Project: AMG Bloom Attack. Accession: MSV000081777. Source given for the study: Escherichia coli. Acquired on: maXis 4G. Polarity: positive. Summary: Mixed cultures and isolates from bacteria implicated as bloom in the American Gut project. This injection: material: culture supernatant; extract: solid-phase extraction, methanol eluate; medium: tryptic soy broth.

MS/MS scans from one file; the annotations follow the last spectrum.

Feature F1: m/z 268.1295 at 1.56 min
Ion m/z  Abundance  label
84.082  167  C5H10N+
95.059  52  C5H7N2+
110.070  453  C5H8N3+
111.082  31  C7H11O+
116.070  34  C5H10NO2+
120.073  55
124.059  37  C3H10NO4+
132.103  33  C6H14NO2+
136.076  51  C8H10NO+
138.127  73  C9H16N+
149.074  34
156.076  491  C6H10N3O2+
157.081  40
160.121  49
166.061  43  C7H8N3O2+
195.111  34  C10H15N2O2+ (C2H3NO2 lost)
197.052  29
222.090  35
222.122  166  C11H16N3O2+ (CH2O2 lost)
222.157  73
223.122  31
224.064  46  C9H10N3O4+ (C3H8 lost)
224.140  56  C11H18N3O2+ (CO2 lost)
236.120  61
240.137  44
240.170  108
257.084  30
268.129  1000  precursor
Feature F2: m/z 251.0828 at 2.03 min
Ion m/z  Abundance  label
84.041  66  C2H7NNaO+
84.080  161  C5H10N+
86.097  144  C5H12N+
87.106  66
101.107  46  C5H13N2+
104.051  47  C7H6N+
110.070  106
116.073  46
120.078  53  C6H11NNa+
129.103  173  C6H13N2O+
148.088  65
157.100  135
163.040  53
165.106  59
175.119  44  C9H16N2Na+ (CO2S lost)
177.094  57
181.082  76
197.147  42
210.015  44
211.080  76
215.063  47
215.100  65
216.148  46
217.150  47
222.094  47
225.184  47
236.766  44
251.083  1000  precursor
Feature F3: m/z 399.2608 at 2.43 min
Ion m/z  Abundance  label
84.081  46  C5H10N+
86.096  134  C5H12N+
110.071  33
116.070  45  C5H10NO2+
129.103  61  C6H13N2O+
143.118  97  C7H15N2O+
171.114  59  C8H15N2O2+
183.149  89  C10H19N2O+
211.143  33
215.140  52  C10H19N2O3+
229.155  1000  C11H21N2O3+
230.159  94
266.115  142
284.162  46
351.205  137  C17H27N4O4+ (C2H8O lost)
352.206  34
Feature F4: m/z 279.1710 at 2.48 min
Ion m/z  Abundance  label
86.096  861  C5H12N+
87.100  65
103.055  39  C8H7+
120.081  1000  C8H10N+
121.084  64
166.087  120  C9H12NO2+
279.172  140  precursor
Feature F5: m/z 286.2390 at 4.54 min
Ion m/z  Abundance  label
81.066  77
86.097  343  C5H12N+
87.102  91
95.085  91  C7H11+
110.074  164
130.066  95
132.101  1000  C6H14NO2+
132.149  58
133.107  223
142.021  66
143.049  91
149.988  99
183.171  135
195.021  77
203.031  51
213.017  73
216.981  51
218.123  109
224.938  55
240.231  66  C15H30NO+ (CH2O2 lost)
241.078  91
245.079  80
246.116  102
247.012  80
265.009  135
277.115  95
283.019  120

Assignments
F1 (268.1295): C12H18N3O4+; most likely C12H17N3O4 as [M+H]+. No structure assigned.
Candidates for C12H17N3O4 [M+H]+, with the chance of each: CC1CCOC1C(=O)NC(Cc1cnc[nH]1)C(=O)O 4% | CC(=O)CCCC(=O)NC(Cc1cnc[nH]1)C(=O)O (in silico) 4% | CCCCC(=O)C(=O)NC(Cc1cnc[nH]1)C(=O)O (in silico) 3% | CC(C)CC(=O)C(=O)NC(Cc1cnc[nH]1)C(=O)O (in silico) 3% | other 86%
F2 (251.0828): C10H16N2NaO2S+; most likely C10H16N2O2S as [M+Na]+. No structure assigned. This ion alone may not settle the call.
F3 (399.2608): C19H35N4O5+; most likely C19H34N4O5 as [M+H]+. No structure assigned.
Candidates for C19H34N4O5 [M+H]+, with the chance of each: CCC(C)C(NC(=O)C1CCCN1C(=O)C(NC(=O)C(C)N)C(C)C)C(=O)O 10% | other 90%
F4 (279.1710): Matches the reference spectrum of H-Leu-Phe-OH. Formula C15H22N2O3, ion [M+H]+, structure O=C(NC(Cc1ccccc1)C(=O)O)C(N)CC(C)C. The spectrum does not separate it from H-Phe-Leu-OH (CC(C)CC(NC(=O)C(N)Cc1ccccc1)C(=O)O).
F5 (286.2390): C16H32NO3+; most likely C16H31NO3 as [M+H]+. No structure assigned.
Candidates for C16H31NO3 [M+H]+, with the chance of each: Leu-C10:0, CCCCCCCCCC(=O)NC(CC(C)C)C(=O)O 30% | 2-(decanoylamino)hexanoic acid, CCCCCCCCCC(=O)NC(CCCC)C(=O)O 15% | other 55%
